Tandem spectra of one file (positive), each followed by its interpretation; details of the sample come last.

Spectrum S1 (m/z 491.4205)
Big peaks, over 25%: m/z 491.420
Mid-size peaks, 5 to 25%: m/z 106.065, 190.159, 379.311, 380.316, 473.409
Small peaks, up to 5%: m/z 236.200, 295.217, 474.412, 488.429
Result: Tentative composition C30H55N2O3+. RT = 6.4 min.
Peaks: m/z 106.065 C7H8N+ | m/z 236.200 C15H26NO+ | m/z 473.409 C30H53N2O2+ (loss of H2O) | m/z 491.420 C30H55N2O3+ (precursor)

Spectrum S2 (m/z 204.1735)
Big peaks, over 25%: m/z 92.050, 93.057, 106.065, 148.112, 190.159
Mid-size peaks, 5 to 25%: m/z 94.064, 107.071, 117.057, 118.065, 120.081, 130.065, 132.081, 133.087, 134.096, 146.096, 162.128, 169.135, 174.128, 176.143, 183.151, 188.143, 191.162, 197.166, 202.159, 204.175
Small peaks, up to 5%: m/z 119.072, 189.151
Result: The ion is C14H22N+. RT = 6.8 min.
Peaks: m/z 92.050 C6H6N+ | m/z 94.064 C6H8N+ | m/z 106.065 C7H8N+ (loss of C7H14) | m/z 118.065 C8H8N+ (loss of C6H14)

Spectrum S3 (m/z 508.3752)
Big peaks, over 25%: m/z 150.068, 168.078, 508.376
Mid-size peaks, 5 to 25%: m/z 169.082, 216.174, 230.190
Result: The ion is C26H55NO6P+. Class: Glycerophospholipids. RT = 11.8 min.
Chance of each structure for C26H54NO6P [M+H]+: 14% CCCCCCCCCCCCCCCCCC(=O)OCC(O)COP(=O)([O-])CC[N+](C)(C)C (in silico) | 4% CCCCCCCCCCCCCCCCOCC(COP(=O)([O-])CC[N+](C)(C)C)OC(C)=O | 82% other
Peaks: m/z 168.078 C5H15NO3P+ | m/z 508.376 C26H55NO6P+ (precursor)

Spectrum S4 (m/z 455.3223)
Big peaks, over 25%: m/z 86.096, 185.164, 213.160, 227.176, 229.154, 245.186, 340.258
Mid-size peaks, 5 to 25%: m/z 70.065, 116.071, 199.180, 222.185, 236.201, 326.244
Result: C23H43N4O5+; most likely C23H42N4O5 as [M+H]+. No structure assigned. RT = 5.7 min.
Peaks: m/z 70.065 C4H8N+ | m/z 86.096 C5H12N+ | m/z 116.071 C5H10NO2+ | m/z 185.164 C10H21N2O+ | m/z 199.180 C11H23N2O+ | m/z 213.160 C11H21N2O2+ | m/z 222.185 C14H24NO+ | m/z 227.176 C12H23N2O2+ | m/z 229.154 C11H21N2O3+ | m/z 236.201 C15H26NO+ | m/z 245.186 C12H25N2O3+ | m/z 326.244 C17H32N3O3+ | m/z 340.258 C18H34N3O3+

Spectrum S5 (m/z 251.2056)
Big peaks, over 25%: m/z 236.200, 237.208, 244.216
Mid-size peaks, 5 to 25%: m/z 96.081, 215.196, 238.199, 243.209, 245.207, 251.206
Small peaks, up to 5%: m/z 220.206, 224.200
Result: No confident match or formula. RT = 5.7 min

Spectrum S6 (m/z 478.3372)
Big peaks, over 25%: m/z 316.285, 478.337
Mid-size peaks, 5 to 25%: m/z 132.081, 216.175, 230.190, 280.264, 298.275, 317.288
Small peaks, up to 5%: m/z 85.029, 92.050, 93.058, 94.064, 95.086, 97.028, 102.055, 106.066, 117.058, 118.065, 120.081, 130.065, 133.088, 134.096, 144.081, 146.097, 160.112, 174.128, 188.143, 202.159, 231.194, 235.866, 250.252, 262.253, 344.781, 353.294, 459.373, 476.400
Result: C24H48NO8+; most likely C24H47NO8 as [M+H]+. No structure assigned. RT = 7.8 min.
Peaks: m/z 85.029 C4H5O2+ | m/z 92.050 C6H6N+ | m/z 94.064 C6H8N+ | m/z 95.086 C7H11+ | m/z 97.028 C5H5O2+ | m/z 102.055 C4H8NO2+ | m/z 106.066 C7H8N+ | m/z 118.065 C8H8N+ | m/z 250.252 C17H32N+ | m/z 262.253 C18H32N+ | m/z 280.264 C18H34NO+ | m/z 298.275 C18H36NO2+ | m/z 316.285 C18H38NO3+ | m/z 478.337 C24H48NO8+ (precursor)

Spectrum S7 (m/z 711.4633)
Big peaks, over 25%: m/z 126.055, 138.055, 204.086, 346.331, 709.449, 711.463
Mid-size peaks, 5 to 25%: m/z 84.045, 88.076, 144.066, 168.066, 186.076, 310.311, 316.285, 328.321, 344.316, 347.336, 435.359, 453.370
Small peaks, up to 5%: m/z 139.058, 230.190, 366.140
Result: The ion is C34H67N2O13+. Another ion of the same compound would help confirm this. RT = 8.4 min.
Peaks: m/z 84.045 C4H6NO+ | m/z 88.076 C4H10NO+ | m/z 126.055 C6H8NO2+ | m/z 138.055 C7H8NO2+ | m/z 168.066 C8H10NO3+ | m/z 186.076 C8H12NO4+ | m/z 204.086 C8H14NO5+ | m/z 310.311 C20H40NO+ | m/z 316.285 C18H38NO3+ | m/z 328.321 C20H42NO2+ | m/z 344.316 C20H42NO3+ | m/z 346.331 C20H44NO3+ | m/z 366.140 C14H24NO10+ | m/z 711.463 C34H67N2O13+ (precursor)

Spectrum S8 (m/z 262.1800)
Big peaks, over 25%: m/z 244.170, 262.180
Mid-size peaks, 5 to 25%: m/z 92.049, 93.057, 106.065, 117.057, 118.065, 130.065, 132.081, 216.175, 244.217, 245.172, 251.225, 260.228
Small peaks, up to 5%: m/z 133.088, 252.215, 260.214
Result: C16H24NO2+; most likely C16H23NO2 as [M+H]+. No structure assigned. RT = 6.2 min.
Peaks: m/z 92.049 C6H6N+ | m/z 106.065 C7H8N+ | m/z 118.065 C8H8N+ | m/z 244.170 C16H22NO+ (loss of H2O) | m/z 262.180 C16H24NO2+ (precursor)

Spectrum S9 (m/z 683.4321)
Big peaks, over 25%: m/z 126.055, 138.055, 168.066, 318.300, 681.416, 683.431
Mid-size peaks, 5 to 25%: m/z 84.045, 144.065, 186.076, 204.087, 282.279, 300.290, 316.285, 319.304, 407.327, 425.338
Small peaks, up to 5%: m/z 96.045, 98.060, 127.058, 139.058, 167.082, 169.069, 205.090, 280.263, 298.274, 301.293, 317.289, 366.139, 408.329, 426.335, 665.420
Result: C32H63N2O13+; most likely C32H62N2O13 as [M+H]+. No structure assigned. RT = 7.8 min.
Peaks: m/z 84.045 C4H6NO+ | m/z 96.045 C5H6NO+ | m/z 98.060 C5H8NO+ | m/z 126.055 C6H8NO2+ | m/z 138.055 C7H8NO2+ | m/z 167.082 C8H11N2O2+ | m/z 168.066 C8H10NO3+ | m/z 186.076 C8H12NO4+ | m/z 204.087 C8H14NO5+ | m/z 280.263 C18H34NO+ | m/z 282.279 C18H36NO+ | m/z 298.274 C18H36NO2+ | m/z 300.290 C18H38NO2+ | m/z 316.285 C18H38NO3+ | m/z 318.300 C18H40NO3+ | m/z 366.139 C14H24NO10+ | m/z 665.420 C32H61N2O12+ (loss of H2O) | m/z 683.431 C32H63N2O13+ (precursor)

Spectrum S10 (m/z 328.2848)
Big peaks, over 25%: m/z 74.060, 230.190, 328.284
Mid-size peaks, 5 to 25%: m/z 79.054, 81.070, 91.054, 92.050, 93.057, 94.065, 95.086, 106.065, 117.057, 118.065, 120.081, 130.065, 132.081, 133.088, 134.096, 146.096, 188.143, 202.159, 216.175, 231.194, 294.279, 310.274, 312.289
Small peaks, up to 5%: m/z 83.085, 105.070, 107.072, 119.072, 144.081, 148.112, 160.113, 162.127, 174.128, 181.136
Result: Tentative composition C19H38NO3+. RT = 8.7 min.
Peaks: m/z 74.060 C3H8NO+ | m/z 79.054 C6H7+ | m/z 81.070 C6H9+ | m/z 83.085 C6H11+ | m/z 91.054 C7H7+ | m/z 92.050 C6H6N+ | m/z 94.065 C6H8N+ | m/z 95.086 C7H11+ | m/z 105.070 C8H9+ | m/z 106.065 C7H8N+ | m/z 118.065 C8H8N+ | m/z 310.274 C19H36NO2+ (loss of H2O) | m/z 328.284 C19H38NO3+ (precursor)

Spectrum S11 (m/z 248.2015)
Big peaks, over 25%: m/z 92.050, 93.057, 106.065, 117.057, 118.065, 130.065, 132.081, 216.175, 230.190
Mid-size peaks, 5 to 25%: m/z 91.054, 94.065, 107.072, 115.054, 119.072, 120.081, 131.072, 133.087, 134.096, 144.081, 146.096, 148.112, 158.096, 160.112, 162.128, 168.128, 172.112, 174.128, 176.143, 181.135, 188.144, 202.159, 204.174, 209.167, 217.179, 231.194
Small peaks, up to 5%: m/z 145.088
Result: C16H26NO+; most likely C16H25NO as [M+H]+. No structure assigned. RT = 7.7 min.
Peaks: m/z 91.054 C7H7+ | m/z 92.050 C6H6N+ | m/z 94.065 C6H8N+ | m/z 106.065 C7H8N+ | m/z 115.054 C9H7+ | m/z 118.065 C8H8N+

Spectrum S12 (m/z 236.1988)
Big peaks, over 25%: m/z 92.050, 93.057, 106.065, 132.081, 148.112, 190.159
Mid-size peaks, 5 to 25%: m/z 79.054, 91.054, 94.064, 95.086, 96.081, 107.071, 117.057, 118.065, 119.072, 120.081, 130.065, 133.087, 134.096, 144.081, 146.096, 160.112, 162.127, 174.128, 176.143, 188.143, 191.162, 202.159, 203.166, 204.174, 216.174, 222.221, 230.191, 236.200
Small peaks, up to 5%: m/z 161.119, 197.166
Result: C15H26NO+; most likely C15H25NO as [M+H]+. No structure assigned. RT = 6.7 min.
Chance of each structure for C15H25NO [M+H]+: 14% 10-pyridin-3-yldecan-1-ol, OCCCCCCCCCCc1cccnc1 | 4% 10-pyridin-2-yldecan-1-ol, OCCCCCCCCCCc1ccccn1 | 82% other
Peaks: m/z 79.054 C6H7+ | m/z 91.054 C7H7+ | m/z 92.050 C6H6N+ | m/z 94.064 C6H8N+ | m/z 95.086 C7H11+ | m/z 96.081 C6H10N+ | m/z 106.065 C7H8N+ | m/z 118.065 C8H8N+ | m/z 236.200 C15H26NO+ (precursor)

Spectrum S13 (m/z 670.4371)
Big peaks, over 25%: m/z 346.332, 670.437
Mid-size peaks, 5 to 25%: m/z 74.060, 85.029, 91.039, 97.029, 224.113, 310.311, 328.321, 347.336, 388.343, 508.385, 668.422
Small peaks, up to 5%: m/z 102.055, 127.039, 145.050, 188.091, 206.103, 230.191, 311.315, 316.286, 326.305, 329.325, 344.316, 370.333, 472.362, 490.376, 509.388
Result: C32H64NO13+; most likely C32H63NO13 as [M+H]+. No structure assigned. RT = 8.3 min.
Peaks: m/z 74.060 C3H8NO+ | m/z 85.029 C4H5O2+ | m/z 91.039 C3H7O3+ | m/z 97.029 C5H5O2+ | m/z 102.055 C4H8NO2+ | m/z 127.039 C6H7O3+ | m/z 145.050 C6H9O4+ | m/z 188.091 C8H14NO4+ | m/z 206.103 C8H16NO5+ | m/z 224.113 C8H18NO6+ | m/z 310.311 C20H40NO+ | m/z 316.286 C18H38NO3+ | m/z 326.305 C20H40NO2+ | m/z 328.321 C20H42NO2+ | m/z 344.316 C20H42NO3+ | m/z 346.332 C20H44NO3+ | m/z 370.333 C22H44NO3+ | m/z 388.343 C22H46NO4+ | m/z 472.362 C26H50NO6+ | m/z 490.376 C26H52NO7+ | m/z 508.385 C26H54NO8+ | m/z 670.437 C32H64NO13+ (precursor)

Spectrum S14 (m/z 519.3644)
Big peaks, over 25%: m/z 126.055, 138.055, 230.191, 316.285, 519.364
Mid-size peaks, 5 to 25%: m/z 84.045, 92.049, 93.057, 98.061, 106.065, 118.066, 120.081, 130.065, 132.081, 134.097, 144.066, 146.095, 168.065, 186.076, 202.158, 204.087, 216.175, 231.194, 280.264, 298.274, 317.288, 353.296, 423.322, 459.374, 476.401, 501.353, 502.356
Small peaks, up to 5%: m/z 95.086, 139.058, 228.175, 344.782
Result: The ion is C26H51N2O8+. Another ion of the same compound would help confirm this. RT = 7.9 min.
Peaks: m/z 84.045 C4H6NO+ | m/z 92.049 C6H6N+ | m/z 95.086 C7H11+ | m/z 98.061 C5H8NO+ | m/z 106.065 C7H8N+ | m/z 118.066 C8H8N+ | m/z 126.055 C6H8NO2+ | m/z 138.055 C7H8NO2+ | m/z 168.065 C8H10NO3+ | m/z 186.076 C8H12NO4+ | m/z 204.087 C8H14NO5+ | m/z 228.175 C16H22N+ | m/z 280.264 C18H34NO+ | m/z 298.274 C18H36NO2+ | m/z 316.285 C18H38NO3+ | m/z 353.296 C24H37N2+ | m/z 423.322 C24H43N2O4+ (loss of C2H8O4) | m/z 501.353 C26H49N2O7+ (loss of H2O) | m/z 519.364 C26H51N2O8+ (precursor)

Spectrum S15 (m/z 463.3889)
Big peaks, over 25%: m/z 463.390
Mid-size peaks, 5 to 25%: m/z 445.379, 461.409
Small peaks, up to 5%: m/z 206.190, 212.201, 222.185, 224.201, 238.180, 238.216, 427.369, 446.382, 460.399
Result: C28H51N2O3+; most likely C28H50N2O3 as [M+H]+. No structure assigned. Class: Piperidines. RT = 6.2 min.
Chance of each structure for C28H50N2O3 [M+H]+: 30% xestospongin B, OC12CCCCCCC3CCN4CCCC(CCCCCCC5CCN(CCC1)C2O5)C4O3 | 4% hydroxyxestospongin A, OC1CC2CCCCCCC3CCN4CCCC(CCCCCCC5CCN(C1)C2O5)C4O3 | 66% other
Peaks: m/z 206.190 C14H24N+ | m/z 212.201 C13H26NO+ | m/z 222.185 C14H24NO+ | m/z 224.201 C14H26NO+ | m/z 238.180 C14H24NO2+ | m/z 238.216 C15H28NO+ | m/z 427.369 C28H47N2O+ (loss of 2 H2O) | m/z 445.379 C28H49N2O2+ (loss of H2O) | m/z 463.390 C28H51N2O3+ (precursor)

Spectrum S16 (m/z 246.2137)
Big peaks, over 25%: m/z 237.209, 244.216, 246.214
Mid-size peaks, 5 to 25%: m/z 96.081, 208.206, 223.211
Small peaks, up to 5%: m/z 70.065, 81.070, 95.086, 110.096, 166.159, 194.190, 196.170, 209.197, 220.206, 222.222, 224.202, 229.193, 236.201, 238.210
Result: Not annotated. RT = 6.3 min

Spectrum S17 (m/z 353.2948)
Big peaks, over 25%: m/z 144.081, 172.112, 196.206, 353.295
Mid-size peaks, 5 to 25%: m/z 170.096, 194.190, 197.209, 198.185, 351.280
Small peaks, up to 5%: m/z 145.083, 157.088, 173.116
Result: The ion is C24H37N2+. RT = 6.2 min.
Peaks: m/z 170.096 C12H12N+ | m/z 194.190 C13H24N+ | m/z 196.206 C13H26N+ | m/z 353.295 C24H37N2+ (precursor)

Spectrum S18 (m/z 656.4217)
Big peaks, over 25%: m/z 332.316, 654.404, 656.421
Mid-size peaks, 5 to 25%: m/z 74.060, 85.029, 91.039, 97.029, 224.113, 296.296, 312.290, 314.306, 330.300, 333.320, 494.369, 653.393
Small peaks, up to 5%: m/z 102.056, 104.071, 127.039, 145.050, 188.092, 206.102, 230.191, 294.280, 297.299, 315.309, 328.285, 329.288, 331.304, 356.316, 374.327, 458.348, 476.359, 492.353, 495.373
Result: C31H62NO13+; most likely C31H61NO13 as [M+H]+. No structure assigned. RT = 8.0 min.
Peaks: m/z 74.060 C3H8NO+ | m/z 85.029 C4H5O2+ | m/z 91.039 C3H7O3+ | m/z 97.029 C5H5O2+ | m/z 102.056 C4H8NO2+ | m/z 104.071 C4H10NO2+ | m/z 127.039 C6H7O3+ | m/z 145.050 C6H9O4+ | m/z 188.092 C8H14NO4+ | m/z 206.102 C8H16NO5+ | m/z 224.113 C8H18NO6+ | m/z 294.280 C19H36NO+ | m/z 296.296 C19H38NO+ | m/z 312.290 C19H38NO2+ | m/z 314.306 C19H40NO2+ | m/z 328.285 C19H38NO3+ | m/z 330.300 C19H40NO3+ | m/z 332.316 C19H42NO3+ | m/z 356.316 C21H42NO3+ | m/z 374.327 C21H44NO4+ | m/z 458.348 C25H48NO6+ | m/z 476.359 C25H50NO7+ | m/z 492.353 C25H50NO8+ | m/z 494.369 C25H52NO8+ | m/z 656.421 C31H62NO13+ (precursor)

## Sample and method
Organism or sample type: Xestospongia (sponge)
Preparation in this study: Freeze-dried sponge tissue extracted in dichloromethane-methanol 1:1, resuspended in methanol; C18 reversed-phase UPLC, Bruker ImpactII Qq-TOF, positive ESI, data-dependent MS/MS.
Setting: Solomon Islands
Extract: dichloromethane-methanol (1:1)
Material: frozen sponge tissue
Method: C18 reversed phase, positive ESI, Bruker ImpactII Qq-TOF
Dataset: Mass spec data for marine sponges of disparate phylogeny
